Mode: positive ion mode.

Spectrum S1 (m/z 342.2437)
	342.2437=999 (C22H32NO2+ precursor)
	324.2332=906 (C22H30NO+ (loss of H2O))
	160.0759=121 (C10H10NO+ (loss of C12H22O))
	199.0998=100 (C13H13NO+•)
	159.0682=72
	198.0921=32
	172.0762=32
	184.0757=31
	67.0552=20
	95.0863=20
Annotation?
C22H32NO2+; most likely C22H31NO2 as [M+H]+. No structure assigned. Class: Quinolines and derivatives. Confidence 0.80. It comes off at 15.2 min.

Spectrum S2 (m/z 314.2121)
	170.0970=999 (C12H12N+ (loss of C8H16O2))
	314.2123=657 (C20H28NO2+ precursor)
	120.0450=356 (C7H6NO+ (loss of C13H22O))
	296.2017=81 (C20H26NO+ (loss of H2O))
	188.1074=68 (C12H14NO+ (loss of C8H14O))
	268.2068=61 (C19H26N+ (loss of CH2O2))
	198.0921=55 (C13H12NO+ (loss of C7H16O))
	106.0657=27
	286.2175=25
	278.1913=22
Identity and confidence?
C20H28NO2+; most likely C20H27NO2 as [M+H]+. No structure assigned. Confidence 0.79. It comes off at 15.3 min.

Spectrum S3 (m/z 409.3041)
	409.3048=999 (C21H42N2NaO4+ precursor)
	137.0690=674 (C5H10N2NaO+)
	391.2951=111 (C21H40N2NaO3+ (loss of H2O))
	392.2788=94 (C21H39NNaO4+ (loss of NH3))
	179.0796=21
Which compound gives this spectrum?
C21H42N2NaO4+; most likely C21H42N2O4 as [M+Na]+. No structure assigned. Confidence 0.99. It comes off at 15.4 min.

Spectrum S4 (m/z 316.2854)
	256.2643=999 (C16H34NO+ (loss of C2H4O2))
	316.2856=396 (C18H38NO3+ precursor)
	106.0869=67 (C4H12NO2+)
	88.0765=37
	62.0610=37
What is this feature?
Ion formula C18H38NO3+; adduct and structure open. Confidence 1.00. It comes off at 15.1 min.

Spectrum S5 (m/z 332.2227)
	332.2229=999 (C20H30NO3+ precursor)
	314.2123=808 (C20H28NO2+ (loss of H2O))
	232.0091=329
	317.9920=117
	213.9984=112
	91.0550=98 (C7H7+)
	240.2695=59
	255.9914=54
	159.0682=49
	217.9935=46
	162.0556=35 (C9H8NO2+ (loss of C11H22O))
	58.0661=33 (C3H8N+)
	176.0711=33 (C10H10NO2+ (loss of C10H20O))
	317.9731=29
	274.0020=28
	122.0819=21
	198.0920=19
	174.0555=17
	55.0552=17
	172.0765=17
What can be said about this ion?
Ion formula C20H30NO3+; adduct and structure open. Confidence 0.92. It comes off at 15.2 min.

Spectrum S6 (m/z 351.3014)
	115.0872=999 (C5H11N2O+)
	155.0684=287
	351.3008=181 (C21H39N2O2+ precursor)
	70.0660=146 (C4H8N+)
	333.2919=74 (C21H37N2O+ (loss of H2O))
	133.9131=22
Best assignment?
Ion formula C21H39N2O2+; adduct and structure open. Confidence 1.00. It comes off at 15.4 min.

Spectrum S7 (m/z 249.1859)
	249.1857=999 (C16H25O2+ precursor)
	135.0808=387 (C9H11O+ (loss of C7H14O))
	151.0762=337 (C9H11O2+ (loss of C7H14))
	149.0966=303 (C10H13O+ (loss of C6H12O))
	175.1124=290 (C12H15O+ (loss of C4H10O))
	193.1227=193 (C12H17O2+ (loss of C4H8))
	109.1016=182 (C8H13+ (loss of C8H12O2))
	147.0808=171 (C10H11O+ (loss of C6H14O))
	107.0497=102 (C7H7O+ (loss of C9H18O))
	57.0709=72 (C4H9+ (loss of C12H16O2))
	161.0964=69 (C11H13O+ (loss of C5H12O))
	163.1122=59 (C11H15O+ (loss of C5H10O))
	179.1074=59 (C11H15O2+ (loss of C5H10))
	133.0654=58 (C9H9O+ (loss of C7H16O))
	231.1753=54 (C16H23O+ (loss of H2O))
	98.0536=46
	91.1207=43
	200.0116=42
	215.8438=41
	81.0707=40 (C6H9+ (loss of C10H16O2))
	69.0708=39 (C5H9+ (loss of C11H16O2))
	116.9460=38
Identity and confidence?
Ion formula C16H25O2+; adduct and structure open. Confidence 1.00. It comes off at 15.2 min.

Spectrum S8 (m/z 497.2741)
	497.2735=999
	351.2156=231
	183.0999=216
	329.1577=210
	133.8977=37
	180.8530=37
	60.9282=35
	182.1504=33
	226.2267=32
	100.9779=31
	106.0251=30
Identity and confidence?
Unassigned. It comes off at 15.3 min.

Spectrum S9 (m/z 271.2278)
	95.0862=999 (C7H11+ (loss of C9H20O3))
	81.0707=778 (C6H9+ (loss of C10H22O3))
	271.2271=708 (C16H31O3+ precursor)
	83.0863=629 (C6H11+ (loss of C10H20O3))
	109.1017=628 (C8H13+ (loss of C8H18O3))
	69.0708=549 (C5H9+)
	97.1018=472 (C7H13+ (loss of C9H18O3))
	135.1174=373 (C10H15+ (loss of C6H16O3))
	67.0551=310 (C5H7+)
	123.1174=301 (C9H15+ (loss of C7H16O3))
	71.0501=293
	57.0709=163 (C4H9+)
	111.1174=157 (C8H15+ (loss of C8H16O3))
	217.1959=146 (C16H25+ (loss of 3 H2O))
	85.0657=128
	225.2219=117
	186.0875=113
	71.0864=109 (C5H11+)
	99.0811=108
	137.1328=106 (C10H17+ (loss of C6H14O3))
	55.0552=100 (C4H7+)
	235.2066=100 (C16H27O+ (loss of 2 H2O))
	107.0861=100 (C8H11+ (loss of C8H20O3))
	161.1332=97
	147.1173=88
	97.0654=77
	112.9163=74
	54.0780=65
	145.1225=65
	57.0565=63
	56.9325=54
What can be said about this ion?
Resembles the [M+H]+ spectrum of 8-hydroxy-8-(3-octyloxiran-2-yl)octanoic acid (CCCCCCCCC1OC1C(O)CCCCCCC(=O)O, m/z 315.2530); the precursor differs by -C2H4O. That gives C16H30O3 ([M+H]+). Treat the relationship as a lead only. It comes off at 15.2 min.

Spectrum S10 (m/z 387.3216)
	115.0872=999 (C5H11N2O+)
	70.0660=263 (C4H8N+)
	116.0712=104 (C5H10NO2+)
	369.3120=100 (C21H41N2O3+ (loss of H2O))
	351.3015=88 (C21H39N2O2+ (loss of 2 H2O))
	387.3228=67 (C21H43N2O4+ precursor)
	133.0976=38 (C5H13N2O2+)
	141.0663=28
	333.2907=27
Which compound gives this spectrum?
Tentative: 3-hydroxyhexadecanoyl ornithine (C21H42N2O4, [M+H]+), CCCCCCCCCCCCCC(O)CC(=O)NC(CCCN)C(=O)O, or a close isomer. Ambiguous: (3-hydroxypentadecanoyl)lysine fits too. It comes off at 15.3 min.

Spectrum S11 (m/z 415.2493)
	401.2333=999 (C24H33O5+ (loss of CH2))
	383.2227=440 (C24H31O4+ (loss of CH4O))
	119.0862=295 (C9H11+)
	365.2121=262 (C24H29O3+ (loss of CH6O2))
	151.0394=150 (C8H7O3+)
	201.0918=68 (C13H13O2+)
	81.0707=60 (C6H9+)
	165.0552=59 (C9H9O3+)
	109.1017=50 (C8H13+)
	95.0863=44 (C7H11+)
	135.0444=42 (C8H7O2+)
	189.0915=36
	97.0656=33
	159.1172=33
	175.1126=30
What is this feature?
Ion formula C25H35O5+; adduct and structure open. Confidence 1.00. It comes off at 15.2 min.

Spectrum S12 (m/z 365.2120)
	365.2128=999 (C24H29O3+ precursor)
	135.0445=271 (C8H7O2+)
	151.0395=135 (C8H7O3+)
	133.0290=131 (C8H5O2+)
	95.0864=105 (C7H11+)
	107.0500=93 (C7H7O+)
	147.0813=93 (C10H11O+)
	347.2015=76 (C24H27O2+ (loss of H2O))
	213.1657=76 (C16H21+ (loss of C8H8O3))
	201.0920=71 (C13H13O2+ (loss of C11H16O))
	93.0707=70 (C7H9+)
	123.0810=69 (C8H11O+)
	159.1170=67 (C12H15+)
	69.0812=58
	191.1032=57
	150.0882=55
	131.0865=53 (C10H11+)
	65.9583=45
Which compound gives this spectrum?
Ion formula C24H29O3+; adduct and structure open. Confidence 0.98. It comes off at 15.2 min.

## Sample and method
Sample origin: Pseudomonas putida
Acquired on: Q Exactive
Preparation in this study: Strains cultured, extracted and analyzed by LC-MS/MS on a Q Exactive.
Strain: NA-1
Data set: Tiny Earth JGI strains Batch 1
